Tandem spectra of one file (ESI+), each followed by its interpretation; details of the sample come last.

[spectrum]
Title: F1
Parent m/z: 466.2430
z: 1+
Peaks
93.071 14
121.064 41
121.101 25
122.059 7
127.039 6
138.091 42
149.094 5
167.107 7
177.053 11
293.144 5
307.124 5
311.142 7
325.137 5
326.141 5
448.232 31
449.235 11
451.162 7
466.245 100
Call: C24H36NO8+; most likely C24H35NO8 as [M+H]+. No structure assigned. (p = 0.91). Observed at 2.4 min.
Fragment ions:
93.071 = C7H9+
121.064 = C8H9O+
121.101 = C9H13+
122.059 = C7H8NO+
127.039 = C6H7O3+
138.091 = C8H12NO+
167.107 = C10H15O2+
177.053 = C10H9O3+
448.232 = C24H34NO7+
466.245 = C24H36NO8+ (precursor)

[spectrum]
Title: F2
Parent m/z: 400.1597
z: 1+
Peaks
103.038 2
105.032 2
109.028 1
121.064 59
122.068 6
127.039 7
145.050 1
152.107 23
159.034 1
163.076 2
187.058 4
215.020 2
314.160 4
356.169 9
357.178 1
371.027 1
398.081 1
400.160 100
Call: C18H26NO9+; most likely C18H25NO9 as [M+H]+. No structure assigned. Likely class: Organooxygen compounds. (p = 0.98). Observed at 1.2 min.
Structure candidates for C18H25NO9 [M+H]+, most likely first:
CNCCc1ccc(OC2OC(COC(=O)CC(=O)O)C(O)C(O)C2O)cc1 (in silico) 0.22
other 0.78
Fragment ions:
121.064 = C8H9O+
127.039 = C6H7O3+
152.107 = C9H14NO+
187.058 = C8H11O5+
314.160 = C15H24NO6+
356.169 = C17H26NO7+
400.160 = C18H26NO9+ (precursor)

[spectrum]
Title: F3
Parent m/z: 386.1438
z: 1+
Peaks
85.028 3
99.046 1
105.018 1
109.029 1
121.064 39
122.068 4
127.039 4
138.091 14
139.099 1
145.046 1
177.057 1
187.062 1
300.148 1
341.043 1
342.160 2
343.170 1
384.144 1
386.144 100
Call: C17H24NO9+; most likely C17H23NO9 as [M+H]+. No structure assigned. (p = 0.95). Observed at 1.1 min.
Structure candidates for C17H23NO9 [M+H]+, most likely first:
NCCc1ccc(OC2OC(COC(=O)CC(=O)O)C(O)C(O)C2O)cc1 (in silico) 0.20
other 0.80
Fragment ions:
85.028 = C4H5O2+
121.064 = C8H9O+
127.039 = C6H7O3+
138.091 = C8H12NO+
386.144 = C17H24NO9+ (precursor)

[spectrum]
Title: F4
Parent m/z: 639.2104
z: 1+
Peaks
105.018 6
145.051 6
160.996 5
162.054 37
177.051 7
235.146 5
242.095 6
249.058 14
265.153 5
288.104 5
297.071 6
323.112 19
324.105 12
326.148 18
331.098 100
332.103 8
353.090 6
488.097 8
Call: C24H40NaO18+; most likely C12H20O9 as [2M+Na]+. No structure assigned. This ion alone may not settle the call. (p = 0.92). Observed at 1.4 min.
Fragment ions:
105.018 = C3H5O4+
177.051 = C8H10NaO3+
353.090 = C9H21O14+

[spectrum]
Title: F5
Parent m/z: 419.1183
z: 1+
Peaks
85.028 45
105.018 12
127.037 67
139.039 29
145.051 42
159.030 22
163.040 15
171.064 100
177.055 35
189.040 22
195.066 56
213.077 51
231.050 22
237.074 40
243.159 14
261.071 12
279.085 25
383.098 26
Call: C17H23O12+; most likely C17H22O12 as [M+H]+. No structure assigned. (p = 0.97). Observed at 1.4 min.
Structure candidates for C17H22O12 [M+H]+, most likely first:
COc1cc(OC2OC(COC(=O)CC(=O)O)C(O)C(O)C2O)cc(OC)c1O (in silico) 0.10
COc1cc(OC2OC(COC(=O)CC(=O)O)C(O)C(O)C2O)cc(O)c1OC (in silico) 0.03
other 0.87
Fragment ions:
85.028 = C4H5O2+
105.018 = C3H5O4+
127.037 = C6H7O3+
139.039 = C7H7O3+
163.040 = C9H7O3+
171.064 = C8H11O4+
177.055 = C10H9O3+
189.040 = C7H9O6+
195.066 = C10H11O4+
231.050 = C9H11O7+
237.074 = C12H13O5+
279.085 = C14H15O6+
383.098 = C17H19O10+

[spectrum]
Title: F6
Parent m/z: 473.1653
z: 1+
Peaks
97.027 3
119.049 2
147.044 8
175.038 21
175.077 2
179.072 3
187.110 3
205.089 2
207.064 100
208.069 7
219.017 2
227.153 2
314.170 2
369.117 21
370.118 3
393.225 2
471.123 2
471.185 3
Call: C21H29O12+; most likely C21H28O12 as [M+H]+. No structure assigned. Likely class: Cinnamic acids and derivatives. (p = 0.96). Observed at 2.5 min.
Structure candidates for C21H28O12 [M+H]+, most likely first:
COc1cc(C=CC(=O)OCC2OC(OC(C)(C)C(=O)O)C(O)C(O)C2O)cc(OC)c1O 0.52
other 0.48
Fragment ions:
147.044 = C9H7O2+
175.038 = C10H7O3+
207.064 = C11H11O4+
369.117 = C17H21O9+

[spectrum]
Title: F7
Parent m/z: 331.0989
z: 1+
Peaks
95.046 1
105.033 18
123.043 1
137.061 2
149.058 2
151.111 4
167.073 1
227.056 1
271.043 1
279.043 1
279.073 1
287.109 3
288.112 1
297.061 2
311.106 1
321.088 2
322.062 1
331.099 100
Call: C12H20NaO9+; most likely C12H20O9 as [M+Na]+. No structure assigned. This ion alone may not settle the call. (p = 0.92). Observed at 1.4 min.
Fragment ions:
95.046 = C4H8NaO+
105.033 = C7H5O+
123.043 = C7H7O2+
137.061 = C8H9O2+
151.111 = C10H15O+
227.056 = C10H11O6+
271.043 = C9H12NaO8+
279.073 = C10H15O9+
287.109 = C11H20NaO7+
331.099 = C12H20NaO9+ (precursor)

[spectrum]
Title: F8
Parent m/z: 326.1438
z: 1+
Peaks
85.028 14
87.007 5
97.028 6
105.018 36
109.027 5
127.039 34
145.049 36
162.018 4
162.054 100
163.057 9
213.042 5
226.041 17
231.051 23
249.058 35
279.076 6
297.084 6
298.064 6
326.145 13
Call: The ion is C12H24NO9+. Likely class: Organooxygen compounds. (p = 0.99). Observed at 1.4 min.
Fragment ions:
85.028 = C4H5O2+
87.007 = C3H3O3+
97.028 = C5H5O2+
105.018 = C3H5O4+
109.027 = C6H5O2+
127.039 = C6H7O3+
145.049 = C6H9O4+
162.054 = C9H8NO2+
231.051 = C9H11O7+
249.058 = C9H13O8+
326.145 = C12H24NO9+ (precursor)

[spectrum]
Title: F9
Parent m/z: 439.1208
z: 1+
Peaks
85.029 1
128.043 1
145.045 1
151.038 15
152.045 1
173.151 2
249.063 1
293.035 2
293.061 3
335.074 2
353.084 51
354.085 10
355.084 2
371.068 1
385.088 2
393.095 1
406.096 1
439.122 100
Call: C18H24NaO11+; most likely C18H24O11 as [M+Na]+. No structure assigned. Likely class: Tannins. (p = 0.93). Observed at 2.3 min.
Structure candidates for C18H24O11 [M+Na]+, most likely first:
COc1cc(C(=O)OCC2OC(OC(C)(C)C(=O)O)C(O)C(O)C2O)ccc1O (in silico) 0.22
other 0.78
Fragment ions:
151.038 = C8H7O3+
293.061 = C12H14NaO7+
439.122 = C18H24NaO11+ (precursor)

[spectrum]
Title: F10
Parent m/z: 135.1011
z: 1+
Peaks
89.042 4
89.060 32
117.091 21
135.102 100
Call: C6H15O3+; most likely C6H14O3 as [M+H]+. No structure assigned. Likely class: Organooxygen compounds. (p = 0.96). Observed at 1.3 min.
Structure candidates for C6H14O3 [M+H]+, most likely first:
2-(2-Ethoxyethoxy)ethanol, CCOCCOCCO 0.32
other 0.68
Fragment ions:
89.060 = C4H9O2+
117.091 = C6H13O2+
135.102 = C6H15O3+ (precursor)

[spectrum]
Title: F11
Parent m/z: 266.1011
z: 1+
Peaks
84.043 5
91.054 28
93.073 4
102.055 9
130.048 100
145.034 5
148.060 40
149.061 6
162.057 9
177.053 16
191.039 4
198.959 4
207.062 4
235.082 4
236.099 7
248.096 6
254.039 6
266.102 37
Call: C13H16NO5+; most likely C13H15NO5 as [M+H]+. No structure assigned. Likely class: Carboxylic acids and derivatives. (p = 0.98). Observed at 1.9 min.
Structure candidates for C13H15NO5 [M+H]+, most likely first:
N-Phenylacetylglutamic acid, O=C(O)CCC(NC(=O)Cc1ccccc1)C(=O)O 0.21
other 0.79
Fragment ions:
84.043 = C4H6NO+
91.054 = C7H7+
102.055 = C4H8NO2+
130.048 = C5H8NO3+
148.060 = C5H10NO4+
177.053 = C10H9O3+
266.102 = C13H16NO5+ (precursor)

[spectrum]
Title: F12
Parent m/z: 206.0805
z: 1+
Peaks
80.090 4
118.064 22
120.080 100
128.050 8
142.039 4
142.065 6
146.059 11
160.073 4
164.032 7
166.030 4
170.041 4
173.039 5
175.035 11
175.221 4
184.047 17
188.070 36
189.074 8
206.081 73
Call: The ion is C11H12NO3+. Possibly formed in the source. (p = 1.00). Observed at 2.0 min.
Fragment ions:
118.064 = C8H8N+
120.080 = C8H10N+
128.050 = C9H6N+
142.065 = C10H8N+
146.059 = C9H8NO+
188.070 = C11H10NO2+
206.081 = C11H12NO3+ (precursor)

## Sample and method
Organism: Citrus sinensis
Mass spectrometer: maXis 4G
Preparation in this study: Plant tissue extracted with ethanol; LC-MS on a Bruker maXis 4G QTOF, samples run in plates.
Genotype: rootstock: Cleopatra Mandarin
Material: Budwood
Hlb disease rating: 3
Strain: Temple
Dataset: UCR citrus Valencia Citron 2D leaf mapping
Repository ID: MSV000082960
